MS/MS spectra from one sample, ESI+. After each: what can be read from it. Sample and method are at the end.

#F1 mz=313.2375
strong (>30%): 95.0856 [C7H11+] 81.0701 [C6H9+] 279.2321 109.1014 [C8H13+] 121.1015 [C9H13+] 277.2166 [C18H29O2+] 93.0699 [C7H9+] 135.1171 [C10H15+] 67.0546 [C5H7+] 107.0858 [C8H11+] 123.1172 [C9H15+] 83.0857 [C6H11+]
medium (5-30%): 261.2217 133.1018 [C10H13+] 69.0703 [C5H9+] 147.1172 [C11H15+] 79.0544 [C6H7+] 295.2272 [C18H31O3+] 97.1013 [C7H13+] 173.1330 149.1327 [C11H17+] 123.0807 [C8H11O+] 145.1015 [C11H13+] 243.2110 113.0964 [C7H13O+] 297.2431 161.1327 [C12H17+] 111.0806 [C7H11O+]
-> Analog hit: FA 18:2;O | [M+H]+ | delta +15.9949 | +O. Formula C18H32O4, [M+H]+. Reads as an extra oxygen (hydroxylated or oxidized form). The scaffold is a hypothesis. Observed at 4.6 min.

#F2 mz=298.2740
strong (>30%): 280.2635 [C18H34NO+] 95.0855 [C7H11+] 81.0700 [C6H9+] 109.1014 [C8H13+] 67.0546 [C5H7+]
medium (5-30%): 121.1015 [C9H13+] 69.0702 [C5H9+] 281.2674 83.0857 [C6H11+] 97.1013 [C7H13+] 149.0968 [C10H13O+] 107.0859 [C8H11+] 123.1174 [C9H15+] 135.1174 [C10H15+] 71.0496 [C4H7O+] 93.0701 [C7H9+] 268.2640 [C17H34NO+] 89.0598 55.0549 [C4H7+] 149.1331 [C11H17+] 147.1174 [C11H15+] 119.0859 [C9H11+] 133.1017 [C10H13+] 97.0650 [C6H9O+] 79.0546 [C6H7+] 137.0966 [C9H13O+] 161.1328 [C12H17+] 111.1172 [C8H15+]
-> The ion is C18H36NO2+. Observed at 4.6 min.

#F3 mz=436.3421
strong (>30%): 309.2580 [C23H33+] 95.0856 [C7H11+] 355.2639 [C24H35O2+] 81.0701 [C6H9+] 145.1017 [C11H13+] 436.3404 [C26H46NO4+ precursor] 149.0233 [C8H5O3+] 107.0855 [C8H11+] 119.0858 [C9H11+] 149.1328 [C11H17+] 133.1016 [C10H13+] 374.2791
medium (5-30%): 83.0854 [C6H11+] 109.1016 [C8H13+] 109.0649 [C7H9O+] 79.0544 [C6H7+] 373.2745 [C24H37O3+] 383.2929 67.0547 [C5H7+] 161.1330 [C12H17+] 149.0962 [C10H13O+] 199.1491 [C15H19+] 375.1386 221.2240 158.0929 405.2534 121.1017 [C9H13+] 304.6831
-> Ion C26H46NO4+, likely [M+NH4]+ of C26H42O4; structure open. Likely class: Steroids and steroid derivatives. Observed at 4.7 min.
Chance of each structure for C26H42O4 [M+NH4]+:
  CCOC(=O)CCC(C)C1CCC2C3CCC4CC(O)CCC4(C)C3CC(=O)C12C (in silico) (0.20)
  COC(=O)CCC(C)C1CCC2C3CCC4CC(OC)CCC4(C)C3CC(=O)C12C (0.07)
  other (0.73)

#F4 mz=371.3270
strong (>30%): 268.2636 [C17H34NO+]
medium (5-30%): 269.2670 309.2579 145.1015 [C11H13+]
weak (<5%): 355.2634 95.0855 109.1014 337.2526 149.1326 81.0700 107.0857
-> The ion is C21H43N2O3+. Observed at 4.7 min.

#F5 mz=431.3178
strong (>30%): 119.0858 [C9H11+] 135.0807 [C9H11O+]
medium (5-30%): 133.0651 [C9H9O+] 107.0858 [C8H11+] 120.0891 331.1301 95.0856 [C7H11+] 90.9767 81.0700 [C6H9+] 395.2960 [C27H39O2+] 69.0339 [C4H5O+] 159.1170 [C12H15+]
weak (<5%): 109.1015 [C8H13+] 151.0844 145.1013 [C11H13+] 129.0547 [C6H9O3+] 97.1014 [C7H13+] 93.0700 [C7H9+] 121.1012 [C9H13+] 89.0599 67.0546 [C5H7+] 226.9520 431.3222 72.0811 134.0685 413.3054 287.2015 99.0805
-> The ion is C27H43O4+. Observed at 4.7 min.

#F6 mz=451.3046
strong (>30%): 81.0701 [C6H9+] 99.0805 [C6H11O+] 139.0507 93.0699 [C7H9+] 95.0857 [C7H11+] 135.1174 [C10H15+] 85.0650 [C5H9O+]
medium (5-30%): 69.0703 [C5H9+] 107.0856 [C8H11+] 131.0860 [C10H11+] 133.1017 [C10H13+] 399.3257 159.1171 [C12H15+] 119.0859 [C9H11+] 79.0546 [C6H7+] 109.1014 [C8H13+] 83.0857 [C6H11+] 161.1329 [C12H17+] 221.1540 [C14H21O2+] 147.1170 [C11H15+] 89.0598 55.0548 [C4H7+] 381.3155 187.1482 [C14H19+] 145.1016 [C11H13+] 91.8881 117.0701 [C9H9+] 185.1327 [C14H17+]
-> The ion is C26H43O6+. Observed at 4.8 min.

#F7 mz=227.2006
strong (>30%): 95.0856 [C7H11+] 109.1014 [C8H13+] 90.9767 151.1483 [C11H19+] 83.0857 [C6H11+] 121.1014 [C9H13+] 69.0702 [C5H9+] 175.1484 [C13H19+] 191.1798 [C14H23+] 135.1172 81.0701 [C6H9+] 149.1327 [C11H17+]
medium (5-30%): 123.1171 [C9H15+] 97.1013 [C7H13+] 67.0546 [C5H7+] 107.0857 [C8H11+] 55.0548 [C4H7+] 193.1592 [C13H21O+] 85.0649 [C5H9O+] 133.1016 184.0998 119.0857 [C9H11+] 93.0700 [C7H9+] 147.1172 [C11H15+] 123.0807 [C8H11O+] 57.0705 [C4H9+] 99.0807 [C6H11O+] 111.0808 [C7H11O+]
-> Ion C14H27O2+, likely [M+H]+ of C14H26O2; structure open. Observed at 4.8 min.

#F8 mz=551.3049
strong (>30%): 551.3048 [C30H47O7S+ precursor] 189.1641 [C14H21+] 95.0856 [C7H11+] 107.0857 [C8H11+] 121.1014 [C9H13+] 135.1170 [C10H15+] 437.2642 119.0858 [C9H11+] 81.0700 [C6H9+]
medium (5-30%): 149.0962 [C10H13O+] 109.1015 [C8H13+] 161.1327 [C12H17+] 147.1171 [C11H15+] 217.1587 [C15H21O+] 173.1328 [C13H17+] 90.9766 175.1483 [C13H19+] 235.1693 [C15H23O2+] 133.1016 [C10H13+] 97.0649 [C6H9O+] 59.0497 [C3H7O+] 317.2119 [C20H29O3+] 145.1017 [C11H13+] 453.3364 [C30H45O3+] 505.2525 91.8883 93.0699 [C7H9+] 199.1488 [C15H19+]
-> Ion C30H47O7S+, likely [M+H]+ of C30H46O7S; structure open. Observed at 4.9 min.
Chance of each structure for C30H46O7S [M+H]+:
  CC1(C(=O)O)CCC2(C)CCC3(C)C(=CC(=O)C4C5(C)CCC(OS(=O)(=O)O)C(C)(C)C5CCC43C)C2C1 (in silico) (0.19)
  other (0.81)

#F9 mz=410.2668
strong (>30%): 238.2531 [C16H32N+] 84.0809 [C5H10N+] 256.2634 [C16H34NO+]
medium (5-30%): 410.2678 [C19H41NO6P+ precursor] 392.2566 [C19H39NO5P+] 357.2795 239.2570 130.0866 [C6H12NO2+] 95.0857 [C7H11+] 81.0700 [C6H9+] 85.0842 257.2671 91.8896 109.1014 [C8H13+] 107.0856 [C8H11+] 155.0104 [C3H8O5P+] 133.1017 [C10H13+] 93.0700 [C7H9+] 55.0548 [C4H7+] 97.1014 [C7H13+] 129.1026 67.0546 [C5H7+] 83.0858 [C6H11+] 69.0702 [C5H9+] 161.1329 [C12H17+] 195.1233 89.0599 [C4H9O2+] 105.0700 [C8H9+]
-> Best ion formula, uncertain: C19H41NO6P+. Observed at 4.9 min.

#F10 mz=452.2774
strong (>30%): 311.2583 [C19H35O3+] 81.0701 [C6H9+] 140.0686 95.0856 [C7H11+] 401.3411 62.0605 [C2H8NO+]
medium (5-30%): 121.1014 [C9H13+] 109.1014 [C8H13+] 381.3154 61.0401 69.0702 [C5H9+] 357.2787 135.1171 [C10H15+] 312.2619 99.0806 [C6H11O+] 251.1798 161.1328 [C12H17+] 107.0857 [C8H11+] 399.3264 155.0107 [C3H8O5P+] 83.0857 [C6H11+] 147.1171 [C11H15+] 97.0648 [C6H9O+] 93.0700 [C7H9+] 123.1172 [C9H15+] 215.1793 [C16H23+] 105.0700 [C8H9+] 67.0546 [C5H7+]
-> [M+H]+ of LPE 16:1, C21H42NO7P (rule-based lipid annotation). Observed at 4.9 min.

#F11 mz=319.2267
strong (>30%): 319.2269 [C20H31O3+ precursor] 273.2212 [C19H29O+] 95.0856 [C7H11+] 81.0701 [C6H9+] 109.1014 [C8H13+] 121.1014 [C9H13+] 255.2109 [C19H27+] 301.2163 [C20H29O2+] 67.0546 [C5H7+] 113.0599 [C6H9O2+] 107.0856 [C8H11+] 93.0699 [C7H9+] 105.0701 [C8H9+]
medium (5-30%): 119.0858 [C9H11+] 123.1170 [C9H15+] 135.1170 [C10H15+] 147.1172 [C11H15+] 133.1015 [C10H13+] 149.1328 [C11H17+] 59.0496 [C3H7O+] 131.0858 [C10H11+] 91.0542 [C7H7+] 79.0545 [C6H7+] 83.0856 [C6H11+] 159.1170 [C12H15+] 145.1015 [C11H13+] 283.2061 [C20H27O+] 139.1120 [C9H15O+]
-> The ion is C20H31O3+. Observed at 4.9 min.

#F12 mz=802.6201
strong (>30%): 357.2788 [C24H37O2+]
medium (5-30%): 358.2821 339.2682 [C24H35O+] 215.1795 [C16H23+] 135.1171 [C10H15+] 161.1325 [C12H17+] 243.2107 [C18H27+] 195.1384 [C12H19O2+] 221.1537 [C14H21O2+] 81.0700 [C6H9+] 149.1326 [C11H17+] 321.2576 [C24H33+] 175.1484 [C13H19+] 247.1693 [C16H23O2+]
weak (<5%): 375.2894 [C24H39O3+] 147.1171 [C11H15+] 95.0855 [C7H11+] 121.1014 [C9H13+] 229.1951 [C17H25+] 189.1641 [C14H21+] 163.1481 [C12H19+] 410.3265 181.1225 275.2006 261.1849 107.0856 109.1013 340.2717
-> The ion is C48H84NO8+. Another ion of the same compound would help confirm this. Observed at 5.0 min.

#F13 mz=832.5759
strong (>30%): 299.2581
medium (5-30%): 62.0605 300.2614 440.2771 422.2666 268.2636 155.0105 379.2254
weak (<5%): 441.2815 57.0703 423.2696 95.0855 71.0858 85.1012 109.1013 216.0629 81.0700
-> No confident match or formula. Observed at 5.0 min.

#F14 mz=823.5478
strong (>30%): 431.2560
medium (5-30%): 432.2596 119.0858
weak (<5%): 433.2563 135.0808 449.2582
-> No confident match or formula. Observed at 5.0 min.

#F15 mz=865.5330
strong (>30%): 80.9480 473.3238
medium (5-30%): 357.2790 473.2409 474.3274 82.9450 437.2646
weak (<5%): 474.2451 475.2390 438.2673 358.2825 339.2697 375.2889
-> No annotation. Observed at 5.0 min.

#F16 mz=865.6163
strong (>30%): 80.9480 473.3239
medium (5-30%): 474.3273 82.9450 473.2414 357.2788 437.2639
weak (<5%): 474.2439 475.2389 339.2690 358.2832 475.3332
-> No annotation. Observed at 5.0 min.

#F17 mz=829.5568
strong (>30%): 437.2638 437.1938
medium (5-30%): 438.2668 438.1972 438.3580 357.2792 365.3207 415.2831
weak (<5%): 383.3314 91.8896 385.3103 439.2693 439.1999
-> Not annotated. Observed at 5.0 min.

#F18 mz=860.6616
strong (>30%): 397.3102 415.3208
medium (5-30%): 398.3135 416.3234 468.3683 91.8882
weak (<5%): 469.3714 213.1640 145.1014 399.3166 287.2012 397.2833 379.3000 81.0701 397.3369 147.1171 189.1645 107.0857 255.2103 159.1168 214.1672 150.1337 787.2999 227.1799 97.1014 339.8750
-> Not annotated. Observed at 5.0 min.

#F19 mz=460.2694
strong (>30%): 119.0858 [C9H11+] 135.0808 [C9H11O+]
medium (5-30%): 419.2169 165.0912 120.0891 107.0858 [C8H11+] 133.0652 [C9H9O+] 69.0338 [C4H5O+]
weak (<5%): 299.2576 109.1014 81.0701 95.0856 136.0842 151.0757 281.1390 [C15H21O5+] 120.9666 401.2062 69.0703 111.0443 [C6H7O2+] 105.0700 [C8H9+] 85.0285 [C4H5O2+] 85.0649 [C5H9O+] 133.1014 [C10H13+] 147.1171 [C11H15+]
-> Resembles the [M+NH4]+ spectrum of Eplerenone (COC(=O)C1C=C2CC(=O)CCC2(C)C23OC2CC2(C)C(CCC24CCC(=O)O4)C13, m/z 432.2381); the precursor differs by +C2H4. That gives C26H34O6 ([M+NH4]+). The formula is firmer than the structure. Observed at 5.1 min.

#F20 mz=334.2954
strong (>30%): 81.0701 [C6H9+] 83.0857 [C6H11+] 97.1013 [C7H13+] 95.0856 [C7H11+] 69.0702 [C5H9+] 71.0859 [C5H11+] 57.0704 [C4H9+] 109.1013 [C8H13+] 299.2583 [C18H35O3+] 263.2372 [C18H31O+] 245.2263 [C18H29+] 281.2477 [C18H33O2+] 111.1170 55.0548 [C4H7+] 133.1015 123.1171
medium (5-30%): 107.0856 155.1435 67.0546 [C5H7+] 147.1172 161.1327 121.1014 93.0699 119.0859 141.1278 85.1014 151.1121 165.1275
-> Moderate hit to 9,10-Dihydroxystearic acid, C(CCCCC(O)C(O)CCCCCCCC)CCC(=O)O; C18H36O4 as [M+NH4]+. The formula is firmer than the structure. In shorthand, FA 18:0;O2. Chain, branch and double-bond positions are not determined. Observed at 5.1 min.

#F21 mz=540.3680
strong (>30%): 104.1071 [C5H14NO+] 182.0816 [C9H12NO3+] 166.0865 [C9H12NO2+] 120.0811 [C8H10N+]
medium (5-30%): 136.0761 [C8H10NO+] 483.2488 165.0549 [C9H9O3+] 504.3469 [C33H46NO3+] 146.9823 86.0966 81.0700 [C6H9+] 321.2581 [C24H33+] 339.2686 [C24H35O+] 165.0912 [C10H13O2+] 95.0856 [C7H11+] 59.0496 107.0857 [C8H11+] 121.1015 [C9H13+] 505.3512 147.1170 [C11H15+] 145.1016 [C11H13+] 109.1014 [C8H13+] 99.0806 133.1016 [C10H13+] 167.0900 135.1170 [C10H15+] 215.1792 [C16H23+] 69.0702
-> Tentative: Phenylalanine conjugated chenodeoxycholic acid (C33H49NO5, [M+H]+), c1ccccc1CC(NC(=O)CCC(C)C1CCC2C3C(O)CC4CC(O)CCC4(C)C3CCC12C)C(=O)O, or a close isomer. Compound class: Steroids and steroid derivatives. Observed at 5.2 min.

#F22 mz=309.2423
strong (>30%): 95.0856 [C7H11+] 67.0546 [C5H7+] 81.0701 [C6H9+] 93.0700 [C7H9+] 109.1014 [C8H13+] 291.1954 193.1227 [C12H17O2+] 107.0857 [C8H11+] 79.0545 [C6H7+] 55.0547 [C4H7+]
medium (5-30%): 121.1015 [C9H13+] 135.1171 [C10H15+] 69.0702 [C5H9+] 165.0913 [C10H13O2+] 83.0857 [C6H11+] 97.1014 [C7H13+] 123.1172 [C9H15+] 91.0543 [C7H7+] 171.1017 71.0858 [C5H11+] 119.0859 [C9H11+] 309.2407 [C19H33O3+ precursor] 125.0964 245.1903 292.1989 105.0700 [C8H9+] 149.1328 [C11H17+] 96.0889
-> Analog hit: FA 18:2 | [M+H-H2O]+ | delta +46.0055 | +CH2O2. Ion formula C19H33O3+. The link is tentative. Observed at 5.3 min.

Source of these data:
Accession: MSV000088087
